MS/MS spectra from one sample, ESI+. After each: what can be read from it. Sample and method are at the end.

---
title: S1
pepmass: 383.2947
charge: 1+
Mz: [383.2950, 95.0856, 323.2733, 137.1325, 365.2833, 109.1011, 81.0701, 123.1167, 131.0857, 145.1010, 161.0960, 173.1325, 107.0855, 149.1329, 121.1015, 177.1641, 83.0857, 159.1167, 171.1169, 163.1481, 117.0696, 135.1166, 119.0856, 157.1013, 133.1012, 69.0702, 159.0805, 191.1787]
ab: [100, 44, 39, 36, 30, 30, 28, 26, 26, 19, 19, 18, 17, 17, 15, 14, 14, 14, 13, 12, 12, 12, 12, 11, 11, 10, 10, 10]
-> Composition C26H39O2+; not identified further. Estimated probability 1.00. Elutes at 6.5 min.
Peak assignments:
  m/z 383.2950 precursor
  m/z 365.2833 C26H37O+ loss of H2O
  m/z 323.2733 C24H35+ loss of C2H4O2
  m/z 191.1787 C14H23+ loss of C12H16O2
  m/z 177.1641 C13H21+
  m/z 173.1325 C13H17+
  m/z 171.1169 C13H15+
  m/z 163.1481 C12H19+
  m/z 161.0960 C11H13O+
  m/z 159.1167 C12H15+
  m/z 159.0805 C11H11O+
  m/z 157.1013 C12H13+
  m/z 149.1329 C11H17+
  m/z 145.1010 C11H13+
  m/z 137.1325 C10H17+
  m/z 135.1166 C10H15+
  m/z 131.0857 C10H11+
  m/z 123.1167 C9H15+
  m/z 119.0856 C9H11+
  m/z 117.0696 C9H9+
  m/z 109.1011 C8H13+
  m/z 107.0855 C8H11+
  m/z 95.0856 C7H11+
  m/z 83.0857 C6H11+
  m/z 81.0701 C6H9+
  m/z 69.0702 C5H9+

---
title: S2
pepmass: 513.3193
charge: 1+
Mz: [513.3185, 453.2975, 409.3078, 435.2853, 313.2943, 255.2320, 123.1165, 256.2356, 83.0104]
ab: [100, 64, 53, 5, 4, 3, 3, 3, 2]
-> C29H46NaO6+; most likely C29H46O6 as [M+Na]+. No structure assigned. Estimated probability 0.97. Elutes at 6.7 min.
Peak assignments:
  m/z 513.3185 precursor
  m/z 453.2975 C27H42NaO4+ loss of C2H4O2
  m/z 435.2853 C27H40NaO3+ loss of C2H6O3
  m/z 409.3078 C26H42NaO2+ loss of C3H4O4
  m/z 255.2320 C16H31O2+
  m/z 123.1165 C9H15+

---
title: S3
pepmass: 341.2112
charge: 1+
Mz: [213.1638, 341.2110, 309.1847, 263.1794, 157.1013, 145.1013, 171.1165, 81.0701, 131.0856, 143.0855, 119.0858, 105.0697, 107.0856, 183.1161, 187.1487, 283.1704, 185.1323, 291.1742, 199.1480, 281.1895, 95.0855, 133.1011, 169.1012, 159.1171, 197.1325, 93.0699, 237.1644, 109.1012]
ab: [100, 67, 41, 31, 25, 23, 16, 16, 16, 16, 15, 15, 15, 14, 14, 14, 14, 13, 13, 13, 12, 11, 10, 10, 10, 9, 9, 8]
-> Composition C22H29O3+; not identified further. Estimated probability 1.00. Elutes at 6.5 min.
Peak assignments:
  m/z 341.2110 precursor
  m/z 309.1847 C21H25O2+ loss of CH4O
  m/z 291.1742 C21H23O+ loss of CH6O2
  m/z 283.1704 C19H23O2+ loss of C3H6O
  m/z 281.1895 C20H25O+ loss of C2H4O2
  m/z 263.1794 C20H23+ loss of C2H6O3
  m/z 237.1644 C18H21+ loss of C4H8O3
  m/z 213.1638 C16H21+ loss of C6H8O3
  m/z 199.1480 C15H19+ loss of C7H10O3
  m/z 197.1325 C15H17+ loss of C7H12O3
  m/z 187.1487 C14H19+ loss of C8H10O3
  m/z 185.1323 C14H17+ loss of C8H12O3
  m/z 183.1161 C14H15+ loss of C8H14O3
  m/z 171.1165 C13H15+ loss of C9H14O3
  m/z 169.1012 C13H13+ loss of C9H16O3
  m/z 159.1171 C12H15+ loss of C10H14O3
  m/z 157.1013 C12H13+ loss of C10H16O3
  m/z 145.1013 C11H13+ loss of C11H16O3
  m/z 143.0855 C11H11+ loss of C11H18O3
  m/z 131.0856 C10H11+
  m/z 119.0858 C9H11+
  m/z 109.1012 C8H13+
  m/z 107.0856 C8H11+
  m/z 105.0697 C8H9+
  m/z 95.0855 C7H11+
  m/z 93.0699 C7H9+
  m/z 81.0701 C6H9+

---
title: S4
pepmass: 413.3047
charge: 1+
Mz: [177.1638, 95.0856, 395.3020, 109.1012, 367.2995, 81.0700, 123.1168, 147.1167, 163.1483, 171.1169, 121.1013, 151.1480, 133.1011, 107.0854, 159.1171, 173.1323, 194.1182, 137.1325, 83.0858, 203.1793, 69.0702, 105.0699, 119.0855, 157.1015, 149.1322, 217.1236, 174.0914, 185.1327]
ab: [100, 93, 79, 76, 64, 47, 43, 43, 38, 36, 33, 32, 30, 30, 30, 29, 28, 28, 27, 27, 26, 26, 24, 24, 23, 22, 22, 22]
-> Composition C27H41O3+; not identified further. Estimated probability 1.00. Elutes at 6.7 min.
Peak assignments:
  m/z 367.2995 C26H39O+ loss of CH2O2
  m/z 203.1793 C15H23+
  m/z 185.1327 C14H17+
  m/z 177.1638 C13H21+
  m/z 173.1323 C13H17+
  m/z 171.1169 C13H15+
  m/z 163.1483 C12H19+
  m/z 159.1171 C12H15+
  m/z 157.1015 C12H13+
  m/z 151.1480 C11H19+
  m/z 149.1322 C11H17+
  m/z 147.1167 C11H15+
  m/z 137.1325 C10H17+
  m/z 123.1168 C9H15+
  m/z 119.0855 C9H11+
  m/z 109.1012 C8H13+
  m/z 107.0854 C8H11+
  m/z 105.0699 C8H9+
  m/z 95.0856 C7H11+
  m/z 83.0858 C6H11+
  m/z 81.0700 C6H9+
  m/z 69.0702 C5H9+

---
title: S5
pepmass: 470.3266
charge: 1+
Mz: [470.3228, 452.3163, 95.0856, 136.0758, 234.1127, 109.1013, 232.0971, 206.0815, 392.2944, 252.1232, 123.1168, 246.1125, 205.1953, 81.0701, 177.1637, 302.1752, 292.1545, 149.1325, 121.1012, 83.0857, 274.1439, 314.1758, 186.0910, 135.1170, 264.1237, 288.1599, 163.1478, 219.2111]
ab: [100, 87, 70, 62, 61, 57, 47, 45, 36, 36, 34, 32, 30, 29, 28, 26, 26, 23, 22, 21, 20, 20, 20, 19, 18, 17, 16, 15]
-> No annotation. Elutes at 6.6 min.

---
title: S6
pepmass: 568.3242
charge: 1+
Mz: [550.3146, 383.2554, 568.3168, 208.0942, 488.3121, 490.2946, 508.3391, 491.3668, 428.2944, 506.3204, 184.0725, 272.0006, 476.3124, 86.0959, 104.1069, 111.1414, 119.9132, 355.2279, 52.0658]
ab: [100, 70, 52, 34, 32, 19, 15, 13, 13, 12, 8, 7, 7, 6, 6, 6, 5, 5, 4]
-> Unassigned. Elutes at 6.5 min.

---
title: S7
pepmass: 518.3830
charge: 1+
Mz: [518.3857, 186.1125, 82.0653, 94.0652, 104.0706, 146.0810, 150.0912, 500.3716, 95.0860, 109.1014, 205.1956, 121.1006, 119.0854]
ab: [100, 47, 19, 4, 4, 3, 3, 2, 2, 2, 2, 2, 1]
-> Composition C31H52NO5+; not identified further. Estimated probability 0.99. Elutes at 6.6 min.
Peak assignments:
  m/z 518.3857 precursor
  m/z 500.3716 C31H50NO4+ loss of H2O
  m/z 186.1125 C9H16NO3+
  m/z 150.0912 C9H12NO+
  m/z 146.0810 C6H12NO3+
  m/z 104.0706 C4H10NO2+
  m/z 94.0652 C6H8N+
  m/z 82.0653 C5H8N+

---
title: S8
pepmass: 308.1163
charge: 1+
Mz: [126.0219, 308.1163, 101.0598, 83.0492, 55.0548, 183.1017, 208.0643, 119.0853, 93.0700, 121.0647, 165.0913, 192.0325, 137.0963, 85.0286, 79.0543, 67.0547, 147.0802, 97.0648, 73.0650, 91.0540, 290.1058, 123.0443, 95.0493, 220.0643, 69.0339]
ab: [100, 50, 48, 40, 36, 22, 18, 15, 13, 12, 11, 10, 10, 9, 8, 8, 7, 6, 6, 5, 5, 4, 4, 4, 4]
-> Ion formula probably C12H22NO6S+. Estimated probability 0.56. Elutes at 6.5 min.
Peak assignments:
  m/z 308.1163 precursor
  m/z 290.1058 C12H20NO5S+ loss of H2O
  m/z 208.0643 C7H14NO4S+ loss of C5H8O2
  m/z 192.0325 C6H10NO4S+ loss of C6H12O2
  m/z 183.1017 C10H15O3+ loss of C2H7NO3S
  m/z 165.0913 C10H13O2+ loss of C2H9NO4S
  m/z 147.0802 C10H11O+ loss of C2H11NO5S
  m/z 137.0963 C9H13O+ loss of C3H9NO5S
  m/z 126.0219 C2H8NO3S+ loss of C10H14O3
  m/z 121.0647 C8H9O+ loss of C4H13NO5S
  m/z 119.0853 C9H11+ loss of C3H11NO6S
  m/z 101.0598 C5H9O2+
  m/z 97.0648 C6H9O+
  m/z 93.0700 C7H9+
  m/z 91.0540 C7H7+
  m/z 85.0286 C4H5O2+
  m/z 83.0492 C5H7O+
  m/z 79.0543 C6H7+
  m/z 73.0650 C4H9O+
  m/z 67.0547 C5H7+
  m/z 55.0548 C4H7+

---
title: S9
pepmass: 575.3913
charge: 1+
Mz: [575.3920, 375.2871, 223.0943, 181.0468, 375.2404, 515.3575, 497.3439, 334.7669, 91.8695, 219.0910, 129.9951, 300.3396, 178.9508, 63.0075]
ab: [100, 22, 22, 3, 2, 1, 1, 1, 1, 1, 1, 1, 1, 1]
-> Unassigned. Elutes at 6.6 min.

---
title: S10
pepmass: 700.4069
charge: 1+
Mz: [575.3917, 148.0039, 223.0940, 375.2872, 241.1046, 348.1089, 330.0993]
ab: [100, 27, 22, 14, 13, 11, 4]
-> No annotation. Elutes at 6.7 min.

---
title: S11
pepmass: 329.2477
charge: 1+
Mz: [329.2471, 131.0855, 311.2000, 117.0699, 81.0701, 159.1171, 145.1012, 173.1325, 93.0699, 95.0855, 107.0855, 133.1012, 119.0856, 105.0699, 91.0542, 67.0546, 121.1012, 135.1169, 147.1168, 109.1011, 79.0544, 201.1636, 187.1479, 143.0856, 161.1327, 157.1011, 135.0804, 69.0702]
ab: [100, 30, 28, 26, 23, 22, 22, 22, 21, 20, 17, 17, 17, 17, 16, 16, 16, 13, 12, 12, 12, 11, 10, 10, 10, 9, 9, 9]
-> Composition C22H33O2+; not identified further. Estimated probability 1.00. Elutes at 6.7 min.
Peak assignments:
  m/z 329.2471 precursor
  m/z 201.1636 C15H21+ loss of C7H12O2
  m/z 187.1479 C14H19+ loss of C8H14O2
  m/z 173.1325 C13H17+ loss of C9H16O2
  m/z 161.1327 C12H17+ loss of C10H16O2
  m/z 159.1171 C12H15+ loss of C10H18O2
  m/z 157.1011 C12H13+ loss of C10H20O2
  m/z 147.1168 C11H15+ loss of C11H18O2
  m/z 145.1012 C11H13+ loss of C11H20O2
  m/z 143.0856 C11H11+ loss of C11H22O2
  m/z 135.1169 C10H15+ loss of C12H18O2
  m/z 135.0804 C9H11O+ loss of C13H22O
  m/z 131.0855 C10H11+ loss of C12H22O2
  m/z 119.0856 C9H11+
  m/z 117.0699 C9H9+
  m/z 109.1011 C8H13+
  m/z 107.0855 C8H11+
  m/z 105.0699 C8H9+
  m/z 95.0855 C7H11+
  m/z 93.0699 C7H9+
  m/z 91.0542 C7H7+
  m/z 81.0701 C6H9+
  m/z 79.0544 C6H7+
  m/z 69.0702 C5H9+
  m/z 67.0546 C5H7+

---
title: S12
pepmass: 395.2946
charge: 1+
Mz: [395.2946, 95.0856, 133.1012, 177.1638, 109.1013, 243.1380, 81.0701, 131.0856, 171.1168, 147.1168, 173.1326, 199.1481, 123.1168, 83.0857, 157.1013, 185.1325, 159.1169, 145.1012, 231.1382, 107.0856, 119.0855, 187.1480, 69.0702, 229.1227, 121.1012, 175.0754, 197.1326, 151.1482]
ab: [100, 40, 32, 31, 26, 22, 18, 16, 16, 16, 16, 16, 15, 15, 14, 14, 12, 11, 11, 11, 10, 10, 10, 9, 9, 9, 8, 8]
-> Composition C27H39O2+; not identified further. Estimated probability 1.00. Elutes at 6.7 min.
Peak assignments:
  m/z 395.2946 precursor
  m/z 243.1380 C16H19O2+ loss of C11H20
  m/z 231.1382 C15H19O2+ loss of C12H20
  m/z 229.1227 C15H17O2+ loss of C12H22
  m/z 199.1481 C15H19+ loss of C12H20O2
  m/z 197.1326 C15H17+ loss of C12H22O2
  m/z 187.1480 C14H19+
  m/z 185.1325 C14H17+
  m/z 177.1638 C13H21+
  m/z 175.0754 C11H11O2+
  m/z 173.1326 C13H17+
  m/z 171.1168 C13H15+
  m/z 159.1169 C12H15+
  m/z 157.1013 C12H13+
  m/z 151.1482 C11H19+
  m/z 147.1168 C11H15+
  m/z 145.1012 C11H13+
  m/z 131.0856 C10H11+
  m/z 123.1168 C9H15+
  m/z 119.0855 C9H11+
  m/z 109.1013 C8H13+
  m/z 107.0856 C8H11+
  m/z 95.0856 C7H11+
  m/z 83.0857 C6H11+
  m/z 81.0701 C6H9+
  m/z 69.0702 C5H9+

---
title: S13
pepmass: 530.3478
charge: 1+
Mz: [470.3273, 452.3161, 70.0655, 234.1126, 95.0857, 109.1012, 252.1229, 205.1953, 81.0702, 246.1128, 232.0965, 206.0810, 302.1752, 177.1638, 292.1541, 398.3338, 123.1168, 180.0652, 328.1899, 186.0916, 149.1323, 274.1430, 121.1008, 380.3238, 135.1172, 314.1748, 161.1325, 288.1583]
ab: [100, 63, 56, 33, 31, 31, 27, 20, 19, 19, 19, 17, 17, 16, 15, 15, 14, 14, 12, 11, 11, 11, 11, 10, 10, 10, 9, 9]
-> Composition C31H48NO6+; not identified further. Estimated probability 1.00. Elutes at 6.6 min.
Peak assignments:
  m/z 470.3273 C29H44NO4+ loss of C2H4O2
  m/z 452.3161 C29H42NO3+ loss of C2H6O3
  m/z 328.1899 C20H26NO3+
  m/z 314.1748 C19H24NO3+
  m/z 302.1752 C18H24NO3+
  m/z 292.1541 C16H22NO4+
  m/z 274.1430 C16H20NO3+
  m/z 252.1229 C13H18NO4+
  m/z 246.1128 C14H16NO3+
  m/z 234.1126 C13H16NO3+
  m/z 232.0965 C13H14NO3+
  m/z 206.0810 C11H12NO3+
  m/z 205.1953 C15H25+
  m/z 186.0916 C12H12NO+
  m/z 180.0652 C9H10NO3+
  m/z 177.1638 C13H21+
  m/z 161.1325 C12H17+
  m/z 149.1323 C11H17+
  m/z 135.1172 C10H15+
  m/z 123.1168 C9H15+
  m/z 109.1012 C8H13+
  m/z 95.0857 C7H11+
  m/z 81.0702 C6H9+
  m/z 70.0655 C4H8N+

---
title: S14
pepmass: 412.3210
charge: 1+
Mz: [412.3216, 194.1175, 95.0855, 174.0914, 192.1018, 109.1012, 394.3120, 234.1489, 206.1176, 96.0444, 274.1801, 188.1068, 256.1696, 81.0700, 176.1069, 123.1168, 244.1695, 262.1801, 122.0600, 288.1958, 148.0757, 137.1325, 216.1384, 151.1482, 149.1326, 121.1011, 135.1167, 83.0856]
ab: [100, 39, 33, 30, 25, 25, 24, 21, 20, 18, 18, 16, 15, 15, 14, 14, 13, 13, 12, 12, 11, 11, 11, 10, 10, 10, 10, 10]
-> Ion formula probably C27H42NO2+. Estimated probability 0.76. Elutes at 6.7 min.
Peak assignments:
  m/z 412.3216 precursor
  m/z 394.3120 C27H40NO+ loss of H2O
  m/z 288.1958 C18H26NO2+ loss of C9H16
  m/z 274.1801 C17H24NO2+ loss of C10H18
  m/z 262.1801 C16H24NO2+ loss of C11H18
  m/z 256.1696 C17H22NO+ loss of C10H20O
  m/z 244.1695 C16H22NO+ loss of C11H20O
  m/z 234.1489 C14H20NO2+ loss of C13H22
  m/z 216.1384 C14H18NO+ loss of C13H24O
  m/z 206.1176 C12H16NO2+
  m/z 194.1175 C11H16NO2+
  m/z 192.1018 C11H14NO2+
  m/z 188.1068 C12H14NO+
  m/z 176.1069 C11H14NO+
  m/z 174.0914 C11H12NO+
  m/z 151.1482 C11H19+
  m/z 149.1326 C11H17+
  m/z 148.0757 C9H10NO+
  m/z 137.1325 C10H17+
  m/z 135.1167 C10H15+
  m/z 123.1168 C9H15+
  m/z 122.0600 C7H8NO+
  m/z 109.1012 C8H13+
  m/z 96.0444 C5H6NO+
  m/z 95.0855 C7H11+
  m/z 83.0856 C6H11+
  m/z 81.0700 C6H9+

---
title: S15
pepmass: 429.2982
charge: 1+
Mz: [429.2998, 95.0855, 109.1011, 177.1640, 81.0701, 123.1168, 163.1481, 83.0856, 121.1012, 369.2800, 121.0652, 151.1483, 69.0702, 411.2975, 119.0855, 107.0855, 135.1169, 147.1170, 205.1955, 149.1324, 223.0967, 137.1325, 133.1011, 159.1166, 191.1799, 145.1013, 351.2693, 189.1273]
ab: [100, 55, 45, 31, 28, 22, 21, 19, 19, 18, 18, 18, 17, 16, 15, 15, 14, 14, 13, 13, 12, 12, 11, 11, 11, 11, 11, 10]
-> Composition C27H41O4+; not identified further. Estimated probability 0.94. Elutes at 6.5 min.
Peak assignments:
  m/z 429.2998 precursor
  m/z 369.2800 C25H37O2+ loss of C2H4O2
  m/z 351.2693 C25H35O+ loss of C2H6O3
  m/z 223.0967 C12H15O4+
  m/z 205.1955 C15H25+
  m/z 191.1799 C14H23+
  m/z 189.1273 C13H17O+
  m/z 177.1640 C13H21+
  m/z 163.1481 C12H19+
  m/z 159.1166 C12H15+
  m/z 151.1483 C11H19+
  m/z 149.1324 C11H17+
  m/z 147.1170 C11H15+
  m/z 145.1013 C11H13+
  m/z 137.1325 C10H17+
  m/z 135.1169 C10H15+
  m/z 123.1168 C9H15+
  m/z 121.0652 C8H9O+
  m/z 119.0855 C9H11+
  m/z 109.1011 C8H13+
  m/z 107.0855 C8H11+
  m/z 95.0855 C7H11+
  m/z 83.0856 C6H11+
  m/z 81.0701 C6H9+
  m/z 69.0702 C5H9+
Structure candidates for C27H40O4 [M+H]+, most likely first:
  CC(=O)OC1CC2C3(C)CCCC(C)(C)C3CCC2(C)C2CC=C(C=O)C(C=O)C12C (10%)
  not listed (90%)

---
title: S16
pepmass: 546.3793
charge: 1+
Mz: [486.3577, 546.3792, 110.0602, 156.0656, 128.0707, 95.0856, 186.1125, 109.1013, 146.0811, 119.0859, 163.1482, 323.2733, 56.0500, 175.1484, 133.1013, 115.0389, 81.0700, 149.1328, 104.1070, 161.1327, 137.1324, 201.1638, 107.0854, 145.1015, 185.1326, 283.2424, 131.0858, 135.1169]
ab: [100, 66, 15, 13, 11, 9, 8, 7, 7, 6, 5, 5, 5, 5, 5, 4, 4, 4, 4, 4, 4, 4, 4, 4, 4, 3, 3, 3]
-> Ion formula probably C32H52NO6+. Estimated probability 0.79. Elutes at 6.5 min.
Peak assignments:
  m/z 546.3792 precursor
  m/z 486.3577 C30H48NO4+ loss of C2H4O2
  m/z 323.2733 C24H35+
  m/z 186.1125 C9H16NO3+
  m/z 175.1484 C13H19+
  m/z 163.1482 C12H19+
  m/z 161.1327 C12H17+
  m/z 156.0656 C7H10NO3+
  m/z 149.1328 C11H17+
  m/z 146.0811 C6H12NO3+
  m/z 137.1324 C10H17+
  m/z 128.0707 C6H10NO2+
  m/z 119.0859 C9H11+
  m/z 115.0389 C5H7O3+
  m/z 110.0602 C6H8NO+
  m/z 109.1013 C8H13+
  m/z 104.1070 C5H14NO+
  m/z 95.0856 C7H11+
  m/z 81.0700 C6H9+
  m/z 56.0500 C3H6N+

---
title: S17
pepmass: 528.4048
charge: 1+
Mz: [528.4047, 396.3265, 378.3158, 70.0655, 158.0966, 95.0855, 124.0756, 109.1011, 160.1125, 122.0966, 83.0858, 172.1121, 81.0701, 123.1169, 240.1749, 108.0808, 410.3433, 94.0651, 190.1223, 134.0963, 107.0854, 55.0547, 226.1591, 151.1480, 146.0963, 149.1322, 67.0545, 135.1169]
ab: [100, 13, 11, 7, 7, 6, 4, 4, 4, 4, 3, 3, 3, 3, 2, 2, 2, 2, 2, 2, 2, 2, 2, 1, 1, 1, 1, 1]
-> Composition C33H54NO4+; not identified further. Estimated probability 0.98. Elutes at 6.7 min.
Peak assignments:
  m/z 528.4047 precursor
  m/z 410.3433 C28H44NO+ loss of C5H10O3
  m/z 396.3265 C27H42NO+ loss of C6H12O3
  m/z 378.3158 C27H40N+ loss of C6H14O4
  m/z 240.1749 C17H22N+
  m/z 226.1591 C16H20N+
  m/z 190.1223 C12H16NO+
  m/z 172.1121 C12H14N+
  m/z 160.1125 C11H14N+
  m/z 158.0966 C11H12N+
  m/z 151.1480 C11H19+
  m/z 149.1322 C11H17+
  m/z 146.0963 C10H12N+
  m/z 135.1169 C10H15+
  m/z 134.0963 C9H12N+
  m/z 124.0756 C7H10NO+
  m/z 123.1169 C9H15+
  m/z 122.0966 C8H12N+
  m/z 109.1011 C8H13+
  m/z 108.0808 C7H10N+
  m/z 107.0854 C8H11+
  m/z 95.0855 C7H11+
  m/z 94.0651 C6H8N+
  m/z 83.0858 C6H11+
  m/z 81.0701 C6H9+
  m/z 70.0655 C4H8N+
  m/z 67.0545 C5H7+
  m/z 55.0547 C4H7+

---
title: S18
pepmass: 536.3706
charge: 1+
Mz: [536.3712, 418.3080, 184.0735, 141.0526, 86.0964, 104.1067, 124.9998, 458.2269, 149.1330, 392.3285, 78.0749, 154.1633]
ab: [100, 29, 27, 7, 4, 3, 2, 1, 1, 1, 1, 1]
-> LPC 19:1, C27H54NO7P, [M+H]+; lysophosphatidylcholine by its class-specific fragments. Elutes at 6.6 min.
Peak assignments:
  m/z 536.3712 precursor
  m/z 418.3080 C22H45NO4P+ loss of C5H10O3
  m/z 184.0735 C5H15NO4P+
  m/z 149.1330 C11H17+
  m/z 124.9998 C2H6O4P+
  m/z 104.1067 C5H14NO+
  m/z 86.0964 C5H12N+

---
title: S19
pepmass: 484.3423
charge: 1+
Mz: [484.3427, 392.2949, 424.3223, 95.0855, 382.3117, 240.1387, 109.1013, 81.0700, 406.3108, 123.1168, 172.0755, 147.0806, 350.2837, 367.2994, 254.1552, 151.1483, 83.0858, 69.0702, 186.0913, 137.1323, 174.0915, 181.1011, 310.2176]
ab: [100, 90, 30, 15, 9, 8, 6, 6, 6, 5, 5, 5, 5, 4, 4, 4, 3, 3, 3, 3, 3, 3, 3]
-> Composition C30H46NO4+; not identified further. Estimated probability 1.00. Elutes at 6.6 min.
Peak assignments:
  m/z 484.3427 precursor
  m/z 424.3223 C28H42NO2+ loss of C2H4O2
  m/z 406.3108 C28H40NO+ loss of C2H6O3
  m/z 392.2949 C27H38NO+ loss of C3H8O3
  m/z 382.3117 C26H40NO+ loss of C4H6O3
  m/z 367.2994 C26H39O+ loss of C4H7NO3
  m/z 350.2837 C25H36N+ loss of C5H10O4
  m/z 240.1387 C16H18NO+
  m/z 172.0755 C11H10NO+
  m/z 151.1483 C11H19+
  m/z 147.0806 C10H11O+
  m/z 123.1168 C9H15+
  m/z 109.1013 C8H13+
  m/z 95.0855 C7H11+
  m/z 81.0700 C6H9+

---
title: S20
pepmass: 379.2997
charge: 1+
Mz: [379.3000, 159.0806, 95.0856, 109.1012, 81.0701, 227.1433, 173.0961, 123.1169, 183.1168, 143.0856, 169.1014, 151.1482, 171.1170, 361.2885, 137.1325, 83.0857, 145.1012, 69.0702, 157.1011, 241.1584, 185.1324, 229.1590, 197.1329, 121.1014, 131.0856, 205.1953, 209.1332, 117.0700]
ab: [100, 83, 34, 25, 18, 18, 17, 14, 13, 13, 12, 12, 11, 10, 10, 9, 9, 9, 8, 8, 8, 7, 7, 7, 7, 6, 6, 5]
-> Ion formula probably C27H39O+. Estimated probability 0.79. Elutes at 6.7 min.
Peak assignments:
  m/z 379.3000 precursor
  m/z 361.2885 C27H37+ loss of H2O
  m/z 241.1584 C17H21O+ loss of C10H18
  m/z 229.1590 C16H21O+ loss of C11H18
  m/z 227.1433 C16H19O+ loss of C11H20
  m/z 209.1332 C16H17+ loss of C11H22O
  m/z 205.1953 C15H25+ loss of C12H14O
  m/z 197.1329 C15H17+ loss of C12H22O
  m/z 185.1324 C14H17+ loss of C13H22O
  m/z 183.1168 C14H15+ loss of C13H24O
  m/z 173.0961 C12H13O+
  m/z 171.1170 C13H15+
  m/z 169.1014 C13H13+
  m/z 159.0806 C11H11O+
  m/z 157.1011 C12H13+
  m/z 151.1482 C11H19+
  m/z 145.1012 C11H13+
  m/z 143.0856 C11H11+
  m/z 137.1325 C10H17+
  m/z 131.0856 C10H11+
  m/z 123.1169 C9H15+
  m/z 117.0700 C9H9+
  m/z 109.1012 C8H13+
  m/z 95.0856 C7H11+
  m/z 83.0857 C6H11+
  m/z 81.0701 C6H9+
  m/z 69.0702 C5H9+

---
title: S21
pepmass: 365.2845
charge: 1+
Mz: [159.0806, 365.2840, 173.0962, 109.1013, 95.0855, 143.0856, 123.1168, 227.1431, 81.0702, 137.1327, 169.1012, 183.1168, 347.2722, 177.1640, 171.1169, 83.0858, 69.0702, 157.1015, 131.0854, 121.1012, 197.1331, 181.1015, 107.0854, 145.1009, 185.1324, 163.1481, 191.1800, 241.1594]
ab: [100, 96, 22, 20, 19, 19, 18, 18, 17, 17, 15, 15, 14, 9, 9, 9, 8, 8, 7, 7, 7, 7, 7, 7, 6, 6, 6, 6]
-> Ion formula probably C26H37O+. Estimated probability 0.77. Elutes at 6.6 min.
Peak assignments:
  m/z 365.2840 precursor
  m/z 347.2722 C26H35+ loss of H2O
  m/z 241.1594 C17H21O+ loss of C9H16
  m/z 227.1431 C16H19O+ loss of C10H18
  m/z 197.1331 C15H17+ loss of C11H20O
  m/z 191.1800 C14H23+ loss of C12H14O
  m/z 185.1324 C14H17+ loss of C12H20O
  m/z 183.1168 C14H15+ loss of C12H22O
  m/z 181.1015 C14H13+ loss of C12H24O
  m/z 177.1640 C13H21+ loss of C13H16O
  m/z 173.0962 C12H13O+ loss of C14H24
  m/z 171.1169 C13H15+ loss of C13H22O
  m/z 169.1012 C13H13+ loss of C13H24O
  m/z 163.1481 C12H19+
  m/z 159.0806 C11H11O+
  m/z 157.1015 C12H13+
  m/z 145.1009 C11H13+
  m/z 143.0856 C11H11+
  m/z 137.1327 C10H17+
  m/z 131.0854 C10H11+
  m/z 123.1168 C9H15+
  m/z 109.1013 C8H13+
  m/z 107.0854 C8H11+
  m/z 95.0855 C7H11+
  m/z 83.0858 C6H11+
  m/z 81.0702 C6H9+
  m/z 69.0702 C5H9+

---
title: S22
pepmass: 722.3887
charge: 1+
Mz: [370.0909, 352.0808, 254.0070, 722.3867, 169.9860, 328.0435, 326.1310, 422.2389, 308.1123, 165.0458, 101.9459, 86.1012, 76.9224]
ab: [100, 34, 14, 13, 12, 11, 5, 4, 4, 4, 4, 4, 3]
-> Unknown. Elutes at 6.7 min.

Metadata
Source given for the study: environmental samples
Acquired on: Q Exactive
Method: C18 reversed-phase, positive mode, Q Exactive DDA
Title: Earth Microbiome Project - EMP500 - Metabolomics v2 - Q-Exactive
